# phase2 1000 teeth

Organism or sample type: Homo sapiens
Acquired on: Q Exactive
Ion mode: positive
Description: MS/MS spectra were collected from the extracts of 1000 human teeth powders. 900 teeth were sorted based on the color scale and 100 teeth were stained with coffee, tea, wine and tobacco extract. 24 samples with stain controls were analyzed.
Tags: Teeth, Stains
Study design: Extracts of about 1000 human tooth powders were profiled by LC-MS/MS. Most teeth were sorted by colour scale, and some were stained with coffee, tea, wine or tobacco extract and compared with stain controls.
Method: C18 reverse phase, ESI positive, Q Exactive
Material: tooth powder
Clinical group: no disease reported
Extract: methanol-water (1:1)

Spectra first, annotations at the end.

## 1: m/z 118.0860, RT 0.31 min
mz=75.0441 relInt=1,
mz=76.0758 relInt=8 label=C3H10NO+,
mz=79.0179 relInt=1,
mz=82.0652 relInt=2 label=C5H8N+,
mz=83.0491 relInt=4 label=C5H7O+,
mz=100.0242 relInt=2,
mz=100.0755 relInt=10 label=C5H10NO+,
mz=100.1119 relInt=2,
mz=101.0596 relInt=32 label=C5H9O2+,
mz=118.0860 relInt=100 label=C5H12NO2+ precursor
## 2: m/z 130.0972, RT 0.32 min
mz=84.0444 relInt=26 label=C4H6NO+,
mz=84.0808 relInt=9,
mz=87.0040 relInt=2,
mz=88.0756 relInt=3,
mz=88.9902 relInt=2,
mz=98.0712 relInt=5 label=C4H8N3+,
mz=102.0218 relInt=8,
mz=107.0007 relInt=8,
mz=112.0868 relInt=100 label=C5H10N3+,
mz=112.1119 relInt=4,
mz=120.0323 relInt=3,
mz=130.0973 relInt=46 label=C5H12N3O+ precursor
## 3: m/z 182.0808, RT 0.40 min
mz=91.0541 relInt=8 label=C7H7+,
mz=95.0490 relInt=3 label=C6H7O+,
mz=111.0439 relInt=4,
mz=119.0490 relInt=22 label=C8H7O+,
mz=123.0438 relInt=37 label=C7H7O2+,
mz=136.0755 relInt=100 label=C8H10NO+,
mz=147.0438 relInt=19 label=C9H7O2+,
mz=164.0703 relInt=17,
mz=165.0544 relInt=41 label=C9H9O3+,
mz=182.0808 relInt=18 label=C9H12NO3+ precursor
## 4: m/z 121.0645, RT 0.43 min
mz=84.9598 relInt=1,
mz=91.0541 relInt=22 label=C7H7+,
mz=93.0697 relInt=34 label=C7H9+,
mz=95.0490 relInt=4 label=C6H7O+,
mz=103.0540 relInt=30 label=C8H7+,
mz=121.0646 relInt=100 label=C8H9O+ precursor
## 5: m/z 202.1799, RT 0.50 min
mz=84.0445 relInt=1,
mz=84.0808 relInt=2 label=C5H10N+,
mz=85.0648 relInt=3 label=C5H9O+,
mz=86.0600 relInt=2,
mz=88.0393 relInt=1,
mz=88.0756 relInt=1 label=C4H10NO+,
mz=96.0444 relInt=2,
mz=102.0913 relInt=43 label=C5H12NO+,
mz=107.0491 relInt=3,
mz=116.0706 relInt=1,
mz=123.1167 relInt=3 label=C9H15+,
mz=126.0549 relInt=2,
mz=131.1177 relInt=1,
mz=142.0318 relInt=3,
mz=146.1177 relInt=1 label=C7H16NO2+,
mz=184.0968 relInt=2,
mz=185.0821 relInt=2,
mz=202.1799 relInt=100 label=C11H24NO2+ precursor
## 6: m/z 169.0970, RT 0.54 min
mz=95.0603 relInt=2,
mz=98.0601 relInt=2,
mz=108.0681 relInt=2,
mz=109.0759 relInt=6 label=C6H9N2+,
mz=121.0759 relInt=16 label=C7H9N2+,
mz=122.0838 relInt=2,
mz=123.0913 relInt=3,
mz=124.0757 relInt=2,
mz=125.0709 relInt=10 label=C6H9N2O+,
mz=128.0192 relInt=5,
mz=133.0758 relInt=10 label=C8H9N2+,
mz=146.0296 relInt=3,
mz=151.0396 relInt=3,
mz=151.0865 relInt=100 label=C8H11N2O+,
mz=169.0969 relInt=64 label=C8H13N2O2+ precursor
## 7: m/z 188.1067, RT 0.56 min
mz=142.0864 relInt=1,
mz=144.0807 relInt=23 label=C10H10N+,
mz=153.0545 relInt=1,
mz=160.0757 relInt=1,
mz=170.0967 relInt=1,
mz=188.1068 relInt=100 label=C12H14NO+ precursor
## 8: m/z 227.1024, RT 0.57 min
mz=84.0445 relInt=64 label=C4H6NO+,
mz=84.0809 relInt=6 label=C5H10N+,
mz=98.0600 relInt=4 label=C5H8NO+,
mz=112.0756 relInt=4,
mz=112.0866 relInt=7,
mz=116.0705 relInt=100 label=C5H10NO2+,
mz=125.0711 relInt=3,
mz=149.0709 relInt=3,
mz=181.0971 relInt=47 label=C9H13N2O2+,
mz=209.0920 relInt=49 label=C10H13N2O3+,
mz=209.1281 relInt=3,
mz=217.0022 relInt=4,
mz=227.1019 relInt=25 label=C10H15N2O4+ precursor
## 9: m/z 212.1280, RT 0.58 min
mz=89.0597 relInt=7,
mz=106.0650 relInt=1,
mz=107.0490 relInt=1,
mz=109.0647 relInt=1,
mz=123.0677 relInt=2,
mz=124.0754 relInt=1,
mz=132.0805 relInt=1,
mz=133.0858 relInt=3,
mz=134.0599 relInt=2 label=C8H8NO+,
mz=136.0755 relInt=23 label=C8H10NO+,
mz=148.0754 relInt=1,
mz=149.0834 relInt=7 label=C9H11NO+•,
mz=150.0912 relInt=25 label=C9H12NO+,
mz=151.0983 relInt=1,
mz=166.0858 relInt=1,
mz=167.0940 relInt=30 label=C9H13NO2+•,
mz=168.1017 relInt=6 label=C9H14NO2+,
mz=176.1069 relInt=3 label=C11H14NO+,
mz=194.0807 relInt=1,
mz=194.1174 relInt=35 label=C11H16NO2+,
mz=195.1225 relInt=5,
mz=212.1279 relInt=100 label=C11H18NO3+ precursor
## 10: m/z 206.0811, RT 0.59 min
mz=81.0336 relInt=2,
mz=122.0235 relInt=30 label=C6H4NO2+,
mz=160.0756 relInt=13 label=C10H10NO+,
mz=188.0704 relInt=100 label=C11H10NO2+,
mz=206.0811 relInt=69 label=C11H12NO3+ precursor
## 11: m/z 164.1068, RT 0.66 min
mz=91.0543 relInt=1,
mz=93.0700 relInt=1,
mz=118.0650 relInt=1,
mz=120.0474 relInt=2,
mz=120.0806 relInt=30 label=C8H10N+,
mz=121.0886 relInt=4 label=C8H11N+•,
mz=134.0964 relInt=1 label=C9H12N+,
mz=136.0479 relInt=1,
mz=136.0757 relInt=1,
mz=146.0322 relInt=1,
mz=146.0597 relInt=1,
mz=146.0793 relInt=4,
mz=146.0962 relInt=2 label=C10H12N+,
mz=164.1068 relInt=100 label=C10H14NO+ precursor
## 12: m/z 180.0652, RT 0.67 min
mz=117.0332 relInt=2,
mz=135.0439 relInt=9 label=C8H7O2+,
mz=137.0594 relInt=2,
mz=145.0282 relInt=11 label=C9H5O2+,
mz=163.0388 relInt=100 label=C9H7O3+,
mz=180.0653 relInt=16 label=C9H10NO3+ precursor
## 13: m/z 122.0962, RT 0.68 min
mz=79.0180 relInt=30,
mz=79.0543 relInt=2,
mz=88.0231 relInt=18,
mz=105.0698 relInt=100 label=C8H9+,
mz=122.0963 relInt=4 label=C8H12N+ precursor
## 14: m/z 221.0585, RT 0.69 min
mz=107.0603 relInt=1,
mz=108.0679 relInt=4,
mz=111.0918 relInt=1,
mz=169.0632 relInt=2,
mz=170.0710 relInt=1,
mz=185.0820 relInt=18 label=C10H9N4+,
mz=186.0898 relInt=55 label=C10H10N4+•,
mz=203.0802 relInt=1,
mz=221.0586 relInt=100 label=C10H10ClN4+ precursor
## 15: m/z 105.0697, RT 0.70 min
mz=79.0544 relInt=23 label=C6H7+,
mz=95.0490 relInt=4,
mz=103.0541 relInt=18,
mz=105.0698 relInt=100 label=C8H9+ precursor
## 16: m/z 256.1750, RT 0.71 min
mz=89.0596 relInt=100 label=C4H9O2+ (piece *CCOCCO),
mz=107.0702 relInt=3,
mz=133.0858 relInt=54 label=C6H13O3+ (piece *CCOCCOCCO),
mz=151.0963 relInt=5 label=C6H15O4+ (piece *OCCOCCOCCO),
mz=161.0790 relInt=3,
mz=169.0470 relInt=2,
mz=177.1119 relInt=8 label=C8H17O4+ (piece *CCOCCOCCOCCO),
mz=195.1225 relInt=4 label=C8H19O5+ (piece *OCCOCCOCCOCCO),
mz=208.1138 relInt=2,
mz=239.1487 relInt=56 label=C10H23O6+
## 17: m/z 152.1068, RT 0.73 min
mz=106.0650 relInt=2,
mz=107.0728 relInt=17 label=C7H9N+•,
mz=108.0806 relInt=10 label=C7H10N+,
mz=119.0728 relInt=18 label=C8H9N+•,
mz=124.0756 relInt=2,
mz=132.0806 relInt=4,
mz=134.0962 relInt=100 label=C9H12N+,
mz=152.1068 relInt=57 label=C9H14NO+ precursor
## 18: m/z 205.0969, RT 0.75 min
mz=118.0649 relInt=12 label=C8H8N+,
mz=132.0806 relInt=6 label=C9H10N+,
mz=144.0807 relInt=15 label=C10H10N+,
mz=146.0599 relInt=88 label=C9H8NO+,
mz=159.0915 relInt=10 label=C10H11N2+,
mz=170.0599 relInt=6 label=C11H8NO+,
mz=188.0704 relInt=100 label=C11H10NO2+,
mz=205.0964 relInt=5 label=C11H13N2O2+ precursor
## 19: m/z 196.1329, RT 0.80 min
mz=91.0540 relInt=1 label=C7H7+ (piece *c1ccc(C)cc1),
mz=107.0727 relInt=1,
mz=108.0805 relInt=1 label=C7H10N+,
mz=118.0647 relInt=1 label=C8H8N+,
mz=119.0727 relInt=2,
mz=120.0805 relInt=17 label=C8H10N+,
mz=132.0805 relInt=4 label=C9H10N+,
mz=133.0883 relInt=17,
mz=134.0961 relInt=29 label=C9H12N+,
mz=145.0882 relInt=1,
mz=151.0989 relInt=21 label=C9H13NO+•,
mz=152.1067 relInt=8 label=C9H14NO+,
mz=160.1118 relInt=8 label=C11H14N+,
mz=178.1223 relInt=32 label=C11H16NO+,
mz=196.1327 relInt=100 label=C11H18NO2+ precursor
## 20: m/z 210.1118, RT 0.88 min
mz=88.0756 relInt=53 label=C4H10NO+,
mz=113.0592 relInt=6 label=C6H9O2+,
mz=120.0807 relInt=7 label=C8H10N+,
mz=121.0646 relInt=5 label=C8H9O+,
mz=131.0700 relInt=7 label=C6H11O3+,
mz=132.0805 relInt=7 label=C9H10N+,
mz=134.0598 relInt=6 label=C8H8NO+,
mz=136.0756 relInt=91 label=C8H10NO+,
mz=147.0677 relInt=13 label=C9H9NO+•,
mz=148.0755 relInt=12 label=C9H10NO+,
mz=149.0836 relInt=8,
mz=150.0912 relInt=61 label=C9H12NO+,
mz=162.0915 relInt=9 label=C10H12NO+,
mz=164.0704 relInt=17 label=C9H10NO2+,
mz=164.1068 relInt=27 label=C10H14NO+,
mz=165.0782 relInt=56 label=C9H11NO2+•,
mz=166.0864 relInt=7 label=C9H12NO2+,
mz=167.0939 relInt=46 label=C9H13NO2+•,
mz=174.0911 relInt=15 label=C11H12NO+,
mz=175.0964 relInt=9,
mz=192.1016 relInt=88 label=C11H14NO2+,
mz=210.1123 relInt=100 label=C11H16NO3+ precursor
## 21: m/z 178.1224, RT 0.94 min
mz=118.0647 relInt=2 label=C8H8N+,
mz=119.0489 relInt=2,
mz=119.0729 relInt=2,
mz=132.0805 relInt=6 label=C9H10N+,
mz=133.0883 relInt=15,
mz=134.0962 relInt=54 label=C9H12N+,
mz=160.1120 relInt=9 label=C11H14N+,
mz=178.1220 relInt=100 label=C11H16NO+ precursor
## 22: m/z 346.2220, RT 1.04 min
mz=81.0699 relInt=6 label=C6H9+,
mz=84.0807 relInt=5 label=C5H10N+,
mz=101.0234 relInt=2,
mz=102.0912 relInt=100 label=C5H12NO+,
mz=123.1166 relInt=22 label=C9H15+,
mz=128.1068 relInt=4,
mz=145.0493 relInt=5 label=C6H9O4+,
mz=184.1693 relInt=3,
mz=346.2222 relInt=53 label=C17H32NO6+ precursor
## 23: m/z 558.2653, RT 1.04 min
mz=75.0556 relInt=3 label=C2H7N2O+,
mz=112.0870 relInt=7 label=C5H10N3+,
mz=113.0710 relInt=4 label=C5H9N2O+,
mz=115.0866 relInt=9 label=C5H11N2O+,
mz=127.0862 relInt=4 label=C6H11N2O+,
mz=136.0756 relInt=64 label=C8H10NO+,
mz=138.0660 relInt=4 label=C6H8N3O+,
mz=140.0816 relInt=11 label=C6H10N3O+,
mz=152.0820 relInt=4 label=C7H10N3O+,
mz=155.0814 relInt=9 label=C7H11N2O2+,
mz=172.1081 relInt=6 label=C7H14N3O2+,
mz=180.0762 relInt=4 label=C8H10N3O2+,
mz=182.0810 relInt=6 label=C9H12NO3+,
mz=197.1030 relInt=50 label=C8H13N4O2+,
mz=214.1297 relInt=17 label=C8H16N5O2+,
mz=232.1403 relInt=17 label=C8H18N5O3+,
mz=275.1493 relInt=5,
mz=321.1559 relInt=3 label=C15H21N4O4+,
mz=345.1449 relInt=8 label=C18H21N2O5+,
mz=360.1662 relInt=5 label=C17H22N5O4+,
mz=395.2031 relInt=20 label=C17H27N6O5+,
mz=558.2664 relInt=100 label=C26H36N7O7+ precursor
## 24: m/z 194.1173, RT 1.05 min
mz=107.0488 relInt=3 label=C7H7O+,
mz=119.0729 relInt=9 label=C8H9N+•,
mz=120.0807 relInt=5 label=C8H10N+,
mz=132.0804 relInt=4 label=C9H10N+,
mz=133.0883 relInt=3,
mz=134.0963 relInt=49 label=C9H12N+,
mz=135.0439 relInt=42 label=C8H7O2+,
mz=148.0752 relInt=2 label=C9H10NO+,
mz=148.1118 relInt=3 label=C10H14N+,
mz=149.0594 relInt=2,
mz=149.0836 relInt=1,
mz=151.0986 relInt=2,
mz=158.0964 relInt=9 label=C11H12N+,
mz=170.9725 relInt=1,
mz=176.0708 relInt=3,
mz=176.1066 relInt=27 label=C11H14NO+,
mz=176.1188 relInt=7,
mz=177.1138 relInt=2,
mz=194.1172 relInt=100 label=C11H16NO2+ precursor
## 25: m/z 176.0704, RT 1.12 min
mz=81.0336 relInt=3 label=C5H5O+,
mz=97.0647 relInt=1,
mz=108.0442 relInt=18 label=C6H6NO+,
mz=125.0023 relInt=1,
mz=126.0548 relInt=23 label=C6H8NO2+,
mz=133.0520 relInt=1,
mz=141.0910 relInt=1,
mz=146.0599 relInt=1,
mz=148.0754 relInt=7 label=C9H10NO+,
mz=158.0598 relInt=1,
mz=176.0704 relInt=100 label=C10H10NO2+ precursor

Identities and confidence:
1 (118.0860): Composition C5H12NO2+; not identified further.
2 (130.0972): Composition C5H12N3O+; not identified further.
Chance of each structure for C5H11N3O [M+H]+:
- 25% 4-guanidinobutanal, N=C(N)NCCCC=O
- 9% 2-hydroxypyrrolidine-1-carboximidamide, N=C(N)N1CCCC1O
- 4% CN1C(N)=NCCC1O (in silico)
- 4% 2-(4,5-dihydro-1H-imidazol-2-ylamino)ethanol, OCCNC1=NCCN1
- 4% 2-(2-amino-4,5-dihydroimidazol-1-yl)ethanol, NC1=NCCN1CCO
- 54% other
3 (182.0808): Putatively Tyrosine (C9H11NO3, [M+H]+): NC(Cc1ccc(O)cc1)C(=O)O. Compound class: Organic acids and derivatives / Carboxylic acids and derivatives.
4 (121.0645): Composition C8H9O+; not identified further. Confidence 1.00.
5 (202.1799): [M+H]+ of C11H23NO2. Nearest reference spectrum 4-Hydroxy-1-(2-hydroxyethyl)-2,2,6,6-tetramethylpiperidine, CC1(C)CC(O)CC(C)(C)N1CCO; the fit is partial, so an isomer is as likely.
6 (169.0970): C8H13N2O2+; most likely C8H12N2O2 as [M+H]+. No structure assigned. Likely class: Diazines. Confidence 0.95.
Chance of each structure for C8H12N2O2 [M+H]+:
- 24% 2-[5-(2-hydroxyethyl)pyrazin-2-yl]ethanol, OCCc1cnc(CCO)cn1
- 15% 2-[6-(2-hydroxyethyl)pyrazin-2-yl]ethanol, OCCc1cncc(CCO)n1
- 4% 2-[3-(2-hydroxyethyl)pyrazin-2-yl]ethanol, OCCc1nccnc1CCO
- 57% other
7 (188.1067): C12H14NO+; most likely C12H13NO as [M+H]+. No structure assigned.
Chance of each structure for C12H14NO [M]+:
- 10% 2-(4-methylquinolin-1-ium-1-yl)ethanol, Cc1cc[n+](CCO)c2ccccc12
- 90% other
8 (227.1024): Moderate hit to PyroGlu-Pro, O=C1CCC(C(=O)N2CCCC2C(=O)O)N1; C10H14N2O4 as [M+H]+. The formula is firmer than the structure. Compound class: Carboxylic acids and derivatives.
9 (212.1280): Composition C11H18NO3+; not identified further. Confidence 1.00.
10 (206.0811): C11H12NO3+; most likely C11H11NO3 as [M+H]+. No structure assigned.
Chance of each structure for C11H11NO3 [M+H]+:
- 14% C#CCCC(=O)Nc1c(O)cccc1O (in silico)
- 5% 3-[(4-hydroxyanilino)methylidene]oxolan-2-one, O=C1OCCC1=CNc1ccc(O)cc1
- 81% other
11 (164.1068): Composition C10H14NO+; not identified further. Confidence 1.00.
12 (180.0652): Composition C9H10NO3+; not identified further. Likely class: Cinnamic acids and derivatives. Confidence 1.00.
13 (122.0962): Composition C8H12N+; not identified further. Likely class: Benzene and substituted derivatives. Confidence 1.00.
14 (221.0585): C10H10ClN4+; most likely C10H9ClN4 as [M+H]+. No structure assigned. Confidence 0.98.
Chance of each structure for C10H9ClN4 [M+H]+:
- 15% 4-N-(6-chloropyridazin-3-yl)benzene-1,4-diamine, Nc1ccc(Nc2ccc(Cl)nn2)cc1
- 4% 4-N-(5-chloropyrimidin-2-yl)benzene-1,4-diamine, Nc1ccc(Nc2ncc(Cl)cn2)cc1
- 3% Nc1ccc(Nc2nccc(Cl)n2)cc1 (in silico)
- 78% other
15 (105.0697): Composition C8H9+; not identified further. Confidence 1.00.
16 (256.1750): [M+NH4]+ of C10H22O6: pentaethylene glycol, OCCOCCOCCOCCOCCO. Likely class: Organooxygen compounds. Confidence 0.91.
Chance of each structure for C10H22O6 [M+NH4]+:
- 91% pentaethylene glycol, OCCOCCOCCOCCOCCO
- 9% other
17 (152.1068): C9H14NO+; most likely C9H13NO as [M+H]+. No structure assigned. Confidence 0.99.
18 (205.0969): Neutral formula C11H12N2O2 ([M+H]+); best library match Tryptophan, SMILES NC(Cc1c[nH]c2ccccc12)C(=O)O. Ambiguous: O=C(O)CNCc1c[nH]c2ccccc12 fits too. Class: Indoles and derivatives.
19 (196.1329): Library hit: 2,2'-[(4-Methylphenyl)imino]diethanol; C11H17NO2; [M+H]+; C(O)CN(CCO)c1ccc(C)cc1.
20 (210.1118): C11H16NO3+; most likely C11H15NO3 as [M+H]+. No structure assigned.
21 (178.1224): Composition C11H16NO+; not identified further. Confidence 1.00.
22 (346.2220): Composition C17H32NO6+; not identified further. Confidence 0.99.
23 (558.2653): C26H36N7O7+; most likely C26H35N7O7 as [M+H]+. No structure assigned. Likely class: Polypeptides. Confidence 1.00.
Chance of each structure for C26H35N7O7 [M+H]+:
- 13% N=C(N)NCCCC(NC(=O)CN)C(=O)NC(Cc1ccc(O)cc1)C(=O)NC(Cc1ccc(O)cc1)C(=O)O (in silico)
- 87% other
24 (194.1173): C11H16NO2+; most likely C11H15NO2 as [M+H]+. No structure assigned.
25 (176.0704): Composition C10H10NO2+; not identified further.
